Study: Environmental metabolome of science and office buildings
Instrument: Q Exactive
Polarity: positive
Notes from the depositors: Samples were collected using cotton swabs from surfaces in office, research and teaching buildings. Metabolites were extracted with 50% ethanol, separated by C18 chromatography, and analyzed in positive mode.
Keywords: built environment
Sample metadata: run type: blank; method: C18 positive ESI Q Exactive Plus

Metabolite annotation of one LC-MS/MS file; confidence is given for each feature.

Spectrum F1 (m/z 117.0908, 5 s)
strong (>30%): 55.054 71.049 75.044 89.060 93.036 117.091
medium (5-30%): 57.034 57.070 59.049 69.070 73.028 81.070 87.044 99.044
Likely formula C6H12O2 ([M+H]+, ion C6H13O2+). (p = 0.94).
Chance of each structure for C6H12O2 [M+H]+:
- hexanoate, CCCCCC(=O)O (0.36)
- 2-Methylvaleric Acid, CCCC(C)C(=O)O (0.11)
- 4-Methylvaleric acid, CC(C)CCC(=O)O (0.05)
- 2-ethylbutyric acid, CCC(CC)C(=O)O (0.04)
- something else (0.44)
Annotated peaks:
- m/z 117.091 C6H13O2+ precursor
- m/z 89.060 C4H9O2+ (loss of C2H4)
- m/z 87.044 C4H7O2+ (loss of C2H6)
- m/z 81.070 C6H9+ (loss of 2 H2O)
- m/z 75.044 C3H7O2+ (loss of C3H6)
- m/z 73.028 C3H5O2+ (loss of C3H8)
- m/z 71.049 C4H7O+ (loss of C2H6O)
- m/z 69.070 C5H9+ (loss of CH4O2)
- m/z 59.049 C3H7O+ (loss of C3H6O)
- m/z 57.070 C4H9+ (loss of C2H4O2)
- m/z 57.034 C3H5O+ (loss of C3H8O)
- m/z 55.054 C4H7+ (loss of C2H6O2)

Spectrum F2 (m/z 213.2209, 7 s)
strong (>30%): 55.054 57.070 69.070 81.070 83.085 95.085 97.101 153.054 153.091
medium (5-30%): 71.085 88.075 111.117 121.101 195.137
Likely formula C14H28O ([M+H]+, ion C14H29O+). (p = 0.92).
Annotated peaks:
- m/z 111.117 C8H15+ (loss of C6H14O)
- m/z 97.101 C7H13+ (loss of C7H16O)
- m/z 95.085 C7H11+ (loss of C7H18O)
- m/z 83.085 C6H11+ (loss of C8H18O)
- m/z 81.070 C6H9+ (loss of C8H20O)
- m/z 71.085 C5H11+ (loss of C9H18O)
- m/z 69.070 C5H9+ (loss of C9H20O)
- m/z 57.070 C4H9+ (loss of C10H20O)
- m/z 55.054 C4H7+ (loss of C10H22O)

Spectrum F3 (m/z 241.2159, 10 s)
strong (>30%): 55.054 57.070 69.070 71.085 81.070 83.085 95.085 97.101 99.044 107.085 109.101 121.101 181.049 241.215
The ion is C15H29O2+. (p = 0.99).
Annotated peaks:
- m/z 241.215 C15H29O2+ precursor
- m/z 121.101 C9H13+ (loss of C6H16O2)
- m/z 109.101 C8H13+ (loss of C7H16O2)
- m/z 107.085 C8H11+ (loss of C7H18O2)
- m/z 99.044 C5H7O2+ (loss of C10H22)
- m/z 97.101 C7H13+ (loss of C8H16O2)
- m/z 95.085 C7H11+ (loss of C8H18O2)
- m/z 83.085 C6H11+ (loss of C9H18O2)
- m/z 81.070 C6H9+ (loss of C9H20O2)
- m/z 71.085 C5H11+ (loss of C10H18O2)
- m/z 69.070 C5H9+ (loss of C10H20O2)
- m/z 57.070 C4H9+ (loss of C11H20O2)
- m/z 55.054 C4H7+ (loss of C11H22O2)

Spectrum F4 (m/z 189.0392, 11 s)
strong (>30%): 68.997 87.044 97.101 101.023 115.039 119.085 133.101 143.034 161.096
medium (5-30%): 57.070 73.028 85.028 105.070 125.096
The ion is C7H9O6+. (p = 0.99).
Annotated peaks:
- m/z 143.034 C6H7O4+ (loss of CH2O2)
- m/z 115.039 C5H7O3+ (loss of C2H2O3)
- m/z 101.023 C4H5O3+ (loss of C3H4O3)
- m/z 87.044 C4H7O2+ (loss of C3H2O4)
- m/z 85.028 C4H5O2+ (loss of C3H4O4)
- m/z 73.028 C3H5O2+ (loss of C4H4O4)
- m/z 68.997 C3HO2+ (loss of C4H8O4)
- m/z 57.070 C4H9+ (loss of C3O6)

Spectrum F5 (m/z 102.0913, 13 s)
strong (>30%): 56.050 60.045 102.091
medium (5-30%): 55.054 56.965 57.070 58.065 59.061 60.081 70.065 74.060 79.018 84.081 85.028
The ion is C5H12NO+. (p = 1.00).
Annotated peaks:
- m/z 102.091 C5H12NO+ precursor
- m/z 84.081 C5H10N+ (loss of H2O)
- m/z 74.060 C3H8NO+ (loss of C2H4)
- m/z 70.065 C4H8N+ (loss of CH4O)
- m/z 60.081 C3H10N+ (loss of C2H2O)
- m/z 60.045 C2H6NO+ (loss of C3H6)
- m/z 58.065 C3H8N+ (loss of C2H4O)
- m/z 57.070 C4H9+ (loss of CH3NO)
- m/z 56.050 C3H6N+ (loss of C2H6O)
- m/z 55.054 C4H7+ (loss of CH5NO)

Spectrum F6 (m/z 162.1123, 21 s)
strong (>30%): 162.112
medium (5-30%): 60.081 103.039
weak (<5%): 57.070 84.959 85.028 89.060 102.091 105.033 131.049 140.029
The ion is C7H16NO3+. (p = 1.00).
Annotated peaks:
- m/z 162.112 C7H16NO3+ precursor
- m/z 103.039 C4H7O3+ (loss of C3H9N)
- m/z 102.091 C5H12NO+ (loss of C2H4O2)
- m/z 89.060 C4H9O2+ (loss of C3H7NO)
- m/z 85.028 C4H5O2+ (loss of C3H11NO)
- m/z 60.081 C3H10N+ (loss of C4H6O3)

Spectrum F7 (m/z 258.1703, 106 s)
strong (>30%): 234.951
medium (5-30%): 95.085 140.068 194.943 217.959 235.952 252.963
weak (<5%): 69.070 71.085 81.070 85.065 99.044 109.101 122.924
No confident match or formula.

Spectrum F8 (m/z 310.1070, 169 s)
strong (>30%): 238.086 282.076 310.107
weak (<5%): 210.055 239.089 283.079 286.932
Best ion formula, uncertain: C18H16NO4+. (p = 0.58).
Annotated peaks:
- m/z 310.107 C18H16NO4+ precursor
- m/z 282.076 C16H12NO4+ (loss of C2H4)
- m/z 238.086 C15H12NO2+ (loss of C3H4O2)
- m/z 210.055 C13H8NO2+ (loss of C5H8O2)

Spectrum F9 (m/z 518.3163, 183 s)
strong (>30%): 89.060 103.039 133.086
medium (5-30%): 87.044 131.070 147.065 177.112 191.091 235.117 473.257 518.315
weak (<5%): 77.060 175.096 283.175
Likely formula C22H44O12 ([M+NH4]+, ion C22H48NO12+). Likely class: Carboxylic acids and derivatives. (p = 0.94).
Chance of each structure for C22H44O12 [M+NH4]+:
- CCOC(=O)COCCOCCOCCOCCOCCOCCOCCOCCOCCO (in silico) (0.20)
- COC(=O)CCOCCOCCOCCOCCOCCOCCOCCOCCOCCO (0.03)
- something else (0.77)
Annotated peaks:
- m/z 518.315 C22H48NO12+ precursor
- m/z 473.257 C20H41O12+ (loss of C2H7N)
- m/z 235.117 C10H19O6+
- m/z 191.091 C8H15O5+
- m/z 177.112 C8H17O4+
- m/z 147.065 C6H11O4+
- m/z 133.086 C6H13O3+
- m/z 131.070 C6H11O3+
- m/z 103.039 C4H7O3+
- m/z 89.060 C4H9O2+
- m/z 87.044 C4H7O2+

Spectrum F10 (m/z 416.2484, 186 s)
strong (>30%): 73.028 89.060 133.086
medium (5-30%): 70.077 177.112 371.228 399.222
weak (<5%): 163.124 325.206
Likely formula C17H34O10 ([M+NH4]+, ion C17H38NO10+). (p = 0.90).
Chance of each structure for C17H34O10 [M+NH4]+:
- O=COCCOCCOCCOCCOCCOCCOCCOCCO (in silico) (0.21)
- something else (0.79)
Annotated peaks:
- m/z 399.222 C17H35O10+ (loss of NH3)
- m/z 371.228 C16H35O9+ (loss of CH3NO)
- m/z 177.112 C8H17O4+
- m/z 133.086 C6H13O3+
- m/z 89.060 C4H9O2+
- m/z 73.028 C3H5O2+

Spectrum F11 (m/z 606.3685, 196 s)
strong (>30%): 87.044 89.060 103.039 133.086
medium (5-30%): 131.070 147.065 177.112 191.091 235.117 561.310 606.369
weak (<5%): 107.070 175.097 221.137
Likely formula C26H52O14 ([M+NH4]+, ion C26H56NO14+). (p = 0.99).
Chance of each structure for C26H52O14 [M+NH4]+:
- CCOC(=O)COCCOCCOCCOCCOCCOCCOCCOCCOCCOCCOCCO (in silico) (0.11)
- COC(=O)CCOCCOCCOCCOCCOCCOCCOCCOCCOCCOCCOCCO (0.06)
- something else (0.83)
Annotated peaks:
- m/z 606.369 C26H56NO14+ precursor
- m/z 561.310 C24H49O14+ (loss of C2H7N)
- m/z 235.117 C10H19O6+
- m/z 191.091 C8H15O5+
- m/z 177.112 C8H17O4+
- m/z 175.097 C8H15O4+
- m/z 147.065 C6H11O4+
- m/z 133.086 C6H13O3+
- m/z 131.070 C6H11O3+
- m/z 103.039 C4H7O3+
- m/z 89.060 C4H9O2+
- m/z 87.044 C4H7O2+

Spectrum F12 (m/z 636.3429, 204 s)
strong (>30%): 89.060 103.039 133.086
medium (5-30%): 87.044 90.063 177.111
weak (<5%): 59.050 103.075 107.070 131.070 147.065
Likely formula C26H50O16 ([M+NH4]+, ion C26H54NO16+). (p = 0.93).
Chance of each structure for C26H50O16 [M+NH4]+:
- O=C(COCCOCC(=O)OCCOCCOCCOCCOCCO)OCCOCCOCCOCCOCCO (in silico) (0.09)
- O=C(COCCOCCOCCOCCOCCO)OCCOC(=O)COCCOCCOCCOCCOCCO (in silico) (0.03)
- something else (0.88)
Annotated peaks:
- m/z 177.111 C8H17O4+
- m/z 133.086 C6H13O3+
- m/z 103.039 C4H7O3+
- m/z 89.060 C4H9O2+
- m/z 87.044 C4H7O2+
